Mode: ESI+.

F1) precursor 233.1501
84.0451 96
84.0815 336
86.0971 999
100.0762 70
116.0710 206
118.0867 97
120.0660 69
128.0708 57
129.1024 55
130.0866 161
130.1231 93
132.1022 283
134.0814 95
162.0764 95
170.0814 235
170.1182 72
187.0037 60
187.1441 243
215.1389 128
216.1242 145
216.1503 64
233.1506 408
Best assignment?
Ion C10H21N2O4+, likely [M+H]+ of C10H20N2O4; structure open. Class: Carboxylic acids and derivatives. Confidence 0.95. It comes off at 0.3 min.
Fragment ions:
  233.1506 C10H21N2O4+ (precursor)
  216.1242 C10H18NO4+
  215.1389 C10H19N2O3+
  187.1441 C9H19N2O2+
  170.1182 C9H16NO2+
  170.0814 C8H12NO3+
  162.0764 C6H12NO4+
  134.0814 C5H12NO3+
  132.1022 C6H14NO2+
  130.1231 C7H16NO+
  130.0866 C6H12NO2+
  129.1024 C6H13N2O+
  128.0708 C6H10NO2+
  120.0660 C4H10NO3+
  118.0867 C5H12NO2+
  116.0710 C5H10NO2+
  100.0762 C5H10NO+
  86.0971 C5H12N+
  84.0815 C5H10N+
  84.0451 C4H6NO+

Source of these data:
Species: Mus musculus
Acquired on: Q Exactive
Health: healthy
Material: feces
Time: day 4
Treatment: normal diet (control)
Method: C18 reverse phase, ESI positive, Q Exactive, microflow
Extract: methanol-water (4:1)
Diet phase: returned to normal diet
Study: 09182020 Mouse diet study microflow
Accession: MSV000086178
